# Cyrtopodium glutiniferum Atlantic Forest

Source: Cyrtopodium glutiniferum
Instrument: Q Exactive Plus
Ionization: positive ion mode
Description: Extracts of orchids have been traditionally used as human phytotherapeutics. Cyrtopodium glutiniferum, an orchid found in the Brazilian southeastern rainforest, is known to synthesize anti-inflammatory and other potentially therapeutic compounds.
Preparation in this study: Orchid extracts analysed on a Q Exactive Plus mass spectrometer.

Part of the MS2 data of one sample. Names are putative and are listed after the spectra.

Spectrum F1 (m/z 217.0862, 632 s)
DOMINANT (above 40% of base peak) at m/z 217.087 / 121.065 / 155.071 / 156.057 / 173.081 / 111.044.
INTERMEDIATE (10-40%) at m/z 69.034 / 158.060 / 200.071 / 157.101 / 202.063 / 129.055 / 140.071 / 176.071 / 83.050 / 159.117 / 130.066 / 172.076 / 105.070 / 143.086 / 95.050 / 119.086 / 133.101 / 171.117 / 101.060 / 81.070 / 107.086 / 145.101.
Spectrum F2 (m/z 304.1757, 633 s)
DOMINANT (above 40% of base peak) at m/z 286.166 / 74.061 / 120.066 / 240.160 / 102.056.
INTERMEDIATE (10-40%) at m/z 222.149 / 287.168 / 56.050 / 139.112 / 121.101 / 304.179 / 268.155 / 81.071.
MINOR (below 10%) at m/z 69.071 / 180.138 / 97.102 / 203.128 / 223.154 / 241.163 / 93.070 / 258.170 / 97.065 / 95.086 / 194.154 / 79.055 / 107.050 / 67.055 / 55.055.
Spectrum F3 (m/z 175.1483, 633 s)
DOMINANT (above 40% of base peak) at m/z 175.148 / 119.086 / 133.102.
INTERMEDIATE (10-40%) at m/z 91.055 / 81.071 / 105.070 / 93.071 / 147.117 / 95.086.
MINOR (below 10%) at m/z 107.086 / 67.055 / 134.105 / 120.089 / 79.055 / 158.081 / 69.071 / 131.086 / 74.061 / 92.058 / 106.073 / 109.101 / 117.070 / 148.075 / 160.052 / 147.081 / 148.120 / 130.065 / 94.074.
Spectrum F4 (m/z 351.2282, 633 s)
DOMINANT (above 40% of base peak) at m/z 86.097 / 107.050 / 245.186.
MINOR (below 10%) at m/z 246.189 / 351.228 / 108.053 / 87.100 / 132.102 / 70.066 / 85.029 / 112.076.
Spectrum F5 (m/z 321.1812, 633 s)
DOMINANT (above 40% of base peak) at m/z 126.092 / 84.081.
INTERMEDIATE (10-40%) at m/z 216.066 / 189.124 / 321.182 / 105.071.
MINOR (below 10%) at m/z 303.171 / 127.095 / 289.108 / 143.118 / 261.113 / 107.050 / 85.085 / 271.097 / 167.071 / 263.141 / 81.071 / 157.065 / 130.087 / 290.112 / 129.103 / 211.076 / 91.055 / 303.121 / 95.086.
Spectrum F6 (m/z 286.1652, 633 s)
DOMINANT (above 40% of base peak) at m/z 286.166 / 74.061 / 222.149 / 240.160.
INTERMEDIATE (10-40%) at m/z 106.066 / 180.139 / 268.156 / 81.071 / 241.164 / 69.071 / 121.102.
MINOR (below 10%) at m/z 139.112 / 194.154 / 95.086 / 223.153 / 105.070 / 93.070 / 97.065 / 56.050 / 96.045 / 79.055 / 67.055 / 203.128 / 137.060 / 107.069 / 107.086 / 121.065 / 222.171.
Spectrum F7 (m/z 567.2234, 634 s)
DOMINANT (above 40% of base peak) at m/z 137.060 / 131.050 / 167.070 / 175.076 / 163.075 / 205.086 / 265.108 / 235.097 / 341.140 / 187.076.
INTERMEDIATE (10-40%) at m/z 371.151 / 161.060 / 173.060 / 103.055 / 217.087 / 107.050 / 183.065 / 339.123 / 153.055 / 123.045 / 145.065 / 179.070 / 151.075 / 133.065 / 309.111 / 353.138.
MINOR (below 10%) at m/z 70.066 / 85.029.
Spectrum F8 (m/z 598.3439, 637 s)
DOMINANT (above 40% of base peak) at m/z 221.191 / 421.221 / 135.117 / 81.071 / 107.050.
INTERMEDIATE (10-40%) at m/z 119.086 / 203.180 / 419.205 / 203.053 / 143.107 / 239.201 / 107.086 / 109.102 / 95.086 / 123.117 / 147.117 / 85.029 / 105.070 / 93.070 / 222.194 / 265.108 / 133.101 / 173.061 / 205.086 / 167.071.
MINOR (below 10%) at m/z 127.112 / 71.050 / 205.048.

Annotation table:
F1 (217.0862): Ion formula C13H13O3+; adduct and structure open.
Peaks: 217.087 = C13H13O3+ precursor | 202.063 = C12H10O3+• | 156.057 = C11H8O+• | 145.101 = C11H13+ (C2O3 lost) | 143.086 = C11H11+ (C2H2O3 lost) | 133.101 = C10H13+ (C3O3 lost) | 129.055 = C6H9O3+ (C7H4 lost) | 121.065 = C8H9O+ (C5H4O2 lost) | 119.086 = C9H11+ (C4H2O3 lost) | 111.044 = C6H7O2+ (C7H6O lost) | 105.070 = C8H9+ (C5H4O3 lost) | 101.060 = C5H9O2+ (C8H4O lost) | 95.050 = C6H7O+ (C7H6O2 lost) | 83.050 = C5H7O+ (C8H6O2 lost) | 81.070 = C6H9+ (C7H4O3 lost) | 69.034 = C4H5O+ (C9H8O2 lost)
F2 (304.1757): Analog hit: 3-hydroxynonanoyl threonine | CCCCCCC(O)CC(=O)NC(C(=O)O)C(C)O | [M+H]+ | delta +27.9949 | +CO. Formula C14H25NO6, [M+H]+. Treat the relationship as a lead only.
Peaks: 304.179 = C14H26NO6+ precursor | 286.166 = C14H24NO5+ (H2O lost) | 268.155 = C14H22NO4+ (2 H2O lost) | 258.170 = C13H24NO4+ (CH2O2 lost) | 240.160 = C13H22NO3+ (CH2O2 + H2O lost) | 139.112 = C9H15O+ (C5H11NO5 lost) | 121.101 = C9H13+ (C5H13NO6 lost) | 120.066 = C4H10NO3+ (C10H16O3 lost) | 107.050 = C7H7O+ (C7H19NO5 lost) | 102.056 = C4H8NO2+ | 97.102 = C7H13+ | 97.065 = C6H9O+ | 95.086 = C7H11+ | 93.070 = C7H9+ | 81.071 = C6H9+ | 79.055 = C6H7+ | 74.061 = C3H8NO+ | 69.071 = C5H9+ | 67.055 = C5H7+ | 56.050 = C3H6N+ | 55.055 = C4H7+
F3 (175.1483): Ion formula C13H19+; adduct and structure open.
Peaks: 175.148 = C13H19+ precursor | 147.117 = C11H15+ (C2H4 lost) | 133.102 = C10H13+ (C3H6 lost) | 131.086 = C10H11+ (C3H8 lost) | 119.086 = C9H11+ (C4H8 lost) | 117.070 = C9H9+ (C4H10 lost) | 109.101 = C8H13+ (C5H6 lost) | 107.086 = C8H11+ (C5H8 lost) | 105.070 = C8H9+ (C5H10 lost) | 95.086 = C7H11+ (C6H8 lost) | 93.071 = C7H9+ (C6H10 lost) | 91.055 = C7H7+ (C6H12 lost) | 81.071 = C6H9+ (C7H10 lost) | 79.055 = C6H7+ (C7H12 lost) | 69.071 = C5H9+ (C8H10 lost) | 67.055 = C5H7+ (C8H12 lost)
F4 (351.2282): Likely formula C19H30N2O4 ([M+H]+, ion C19H31N2O4+).
Peaks: 351.228 = C19H31N2O4+ precursor | 245.186 = C12H25N2O3+ (C7H6O lost) | 107.050 = C7H7O+ | 86.097 = C5H12N+
F5 (321.1812): Likely formula C17H24N2O4 ([M+H]+, ion C17H25N2O4+).
Peaks: 321.182 = C17H25N2O4+ precursor | 303.171 = C17H23N2O3+ (H2O lost) | 261.113 = C15H17O4+ (C2H8N2 lost) | 189.124 = C8H17N2O3+ (C9H8O lost) | 143.118 = C7H15N2O+ (C10H10O3 lost) | 126.092 = C7H12NO+ (C10H13NO3 lost) | 105.071 = C8H9+ | 84.081 = C5H10N+
Chance of each structure for C17H24N2O4 [M+H]+: 11% CC(=O)NCCCCC(NC(=O)CCc1ccccc1)C(=O)O (in silico) | 4% CC(=O)NC(CCCCNC(=O)CCc1ccccc1)C(=O)O (in silico) | 85% not listed
F6 (286.1652): Ion formula C14H24NO5+; adduct and structure open.
Peaks: 286.166 = C14H24NO5+ precursor | 268.156 = C14H22NO4+ (H2O lost) | 240.160 = C13H22NO3+ (CH2O2 lost) | 222.149 = C13H20NO2+ (CH2O2 + H2O lost) | 194.154 = C12H20NO+ (C2H4O4 lost) | 180.139 = C11H18NO+ (C3H6O4 lost) | 139.112 = C9H15O+ (C5H9NO4 lost) | 121.102 = C9H13+ (C5H11NO5 lost) | 106.066 = C7H8N+ (C7H16O5 lost) | 105.070 = C8H9+ (C6H15NO5 lost) | 97.065 = C6H9O+ (C8H15NO4 lost) | 96.045 = C5H6NO+ (C9H18O4 lost) | 95.086 = C7H11+ (C7H13NO5 lost) | 93.070 = C7H9+ (C7H15NO5 lost) | 81.071 = C6H9+ | 79.055 = C6H7+ | 74.061 = C3H8NO+ | 69.071 = C5H9+ | 67.055 = C5H7+ | 56.050 = C3H6N+
F7 (567.2234): Ion formula C31H35O10+; adduct and structure open.
Peaks: 371.151 = C21H23O6+ (C10H12O4 lost) | 341.140 = C20H21O5+ | 265.108 = C14H17O5+ | 235.097 = C13H15O4+ | 217.087 = C13H13O3+ | 205.086 = C12H13O3+ | 187.076 = C12H11O2+ | 183.065 = C9H11O4+ | 179.070 = C10H11O3+ | 175.076 = C11H11O2+ | 173.060 = C11H9O2+ | 167.070 = C9H11O3+ | 163.075 = C10H11O2+ | 161.060 = C10H9O2+ | 153.055 = C8H9O3+ | 151.075 = C9H11O2+ | 145.065 = C10H9O+ | 137.060 = C8H9O2+ | 133.065 = C9H9O+ | 131.050 = C9H7O+ | 123.045 = C7H7O2+ | 107.050 = C7H7O+ | 103.055 = C8H7+ | 85.029 = C4H5O2+
F8 (598.3439): Likely formula C27H48O13 ([M+NH4]+, ion C27H52NO13+).
Peaks: 265.108 = C14H17O5+ | 239.201 = C15H27O2+ | 221.191 = C15H25O+ | 205.086 = C12H13O3+ | 203.180 = C15H23+ | 173.061 = C11H9O2+ | 167.071 = C9H11O3+ | 147.117 = C11H15+ | 143.107 = C8H15O2+ | 135.117 = C10H15+ | 133.101 = C10H13+ | 127.112 = C8H15O+ | 123.117 = C9H15+ | 119.086 = C9H11+ | 109.102 = C8H13+ | 107.086 = C8H11+ | 107.050 = C7H7O+ | 105.070 = C8H9+ | 95.086 = C7H11+ | 93.070 = C7H9+ | 85.029 = C4H5O2+ | 81.071 = C6H9+ | 71.050 = C4H7O+
